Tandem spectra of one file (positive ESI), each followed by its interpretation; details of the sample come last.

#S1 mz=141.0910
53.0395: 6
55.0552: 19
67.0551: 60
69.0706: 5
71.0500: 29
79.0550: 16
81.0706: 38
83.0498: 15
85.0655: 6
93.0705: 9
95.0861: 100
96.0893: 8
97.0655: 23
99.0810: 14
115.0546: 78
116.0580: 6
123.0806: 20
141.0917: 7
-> Likely formula C8H12O2 ([M+H]+, ion C8H13O2+). Class: Lactones. Energy setting: 27.5.
Ranked candidates for C8H12O2 [M+H]+: 0.15 2,4-hexadienyl acetate, CC=CC=CCOC(C)=O | 0.03 hexa-2,4-dien-2-yl acetate, CC=CC=C(C)OC(C)=O | 0.82 something else

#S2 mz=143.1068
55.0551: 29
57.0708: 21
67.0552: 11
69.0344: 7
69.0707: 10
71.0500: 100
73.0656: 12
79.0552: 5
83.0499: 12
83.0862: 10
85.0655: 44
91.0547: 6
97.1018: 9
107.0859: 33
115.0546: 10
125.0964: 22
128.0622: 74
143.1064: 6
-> Assigned ions: 107.0859 C8H11+, 85.0655 C5H9O+, 71.0500 C4H7O+, 55.0551 C4H7+. Ion formula C8H15O2+; adduct and structure open. Energy setting: 27.5.

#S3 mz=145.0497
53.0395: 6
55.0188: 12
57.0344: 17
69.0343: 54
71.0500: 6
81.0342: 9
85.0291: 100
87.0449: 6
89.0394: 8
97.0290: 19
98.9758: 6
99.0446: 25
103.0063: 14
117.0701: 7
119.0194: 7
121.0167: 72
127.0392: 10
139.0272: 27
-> Ion formula C6H9O4+; adduct and structure open. Energy setting: 27.5.

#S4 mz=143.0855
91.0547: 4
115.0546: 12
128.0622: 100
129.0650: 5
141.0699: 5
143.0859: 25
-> Fragments: 115.0546 C9H7+, 91.0547 C7H7+. Ion formula C11H11+; adduct and structure open. Energy setting: 27.5.

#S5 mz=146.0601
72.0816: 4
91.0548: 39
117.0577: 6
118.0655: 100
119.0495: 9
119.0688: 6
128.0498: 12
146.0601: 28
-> Ion formula C9H8NO+; adduct and structure open. Energy setting: 27.5.

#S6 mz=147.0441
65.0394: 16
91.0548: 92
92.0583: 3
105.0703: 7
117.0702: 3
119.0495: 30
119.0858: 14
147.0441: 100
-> Ion formula C9H7O2+; adduct and structure open. Energy setting: 27.5.

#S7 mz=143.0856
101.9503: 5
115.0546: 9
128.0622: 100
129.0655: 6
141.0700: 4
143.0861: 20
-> Ion formula C11H11+; adduct and structure open. Energy setting: 27.5.

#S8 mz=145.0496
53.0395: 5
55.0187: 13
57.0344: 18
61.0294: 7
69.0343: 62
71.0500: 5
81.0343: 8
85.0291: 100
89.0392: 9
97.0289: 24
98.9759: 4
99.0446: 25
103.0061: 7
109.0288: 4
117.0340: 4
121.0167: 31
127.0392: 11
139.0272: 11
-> Peaks explained: 99.0446 C5H7O2+, 85.0291 C4H5O2+, 69.0343 C4H5O+. Ion formula C6H9O4+; adduct and structure open. Energy setting: 27.5.

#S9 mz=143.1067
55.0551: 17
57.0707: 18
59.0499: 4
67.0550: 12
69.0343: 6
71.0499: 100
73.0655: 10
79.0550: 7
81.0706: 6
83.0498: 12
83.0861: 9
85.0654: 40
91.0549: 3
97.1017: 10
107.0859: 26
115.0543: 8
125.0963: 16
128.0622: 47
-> Ion formula C8H15O2+; adduct and structure open. Energy setting: 27.5.

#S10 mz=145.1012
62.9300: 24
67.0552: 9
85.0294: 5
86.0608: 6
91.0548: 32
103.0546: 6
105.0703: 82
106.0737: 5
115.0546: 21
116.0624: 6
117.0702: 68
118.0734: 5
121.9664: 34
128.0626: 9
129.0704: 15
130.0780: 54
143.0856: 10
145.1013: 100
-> Ion formula C11H13+; adduct and structure open. Energy setting: 27.5.

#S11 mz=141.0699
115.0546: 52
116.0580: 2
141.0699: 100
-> Ion formula C11H9+; adduct and structure open. Energy setting: 27.5.

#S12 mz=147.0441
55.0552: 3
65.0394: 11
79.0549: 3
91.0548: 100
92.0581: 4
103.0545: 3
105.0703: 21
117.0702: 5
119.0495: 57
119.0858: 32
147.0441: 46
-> Ion formula C9H7O2+; adduct and structure open. Energy setting: 27.5.

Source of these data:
Study organism: Platycodon grandiflorus
MS platform: Q Exactive
Title: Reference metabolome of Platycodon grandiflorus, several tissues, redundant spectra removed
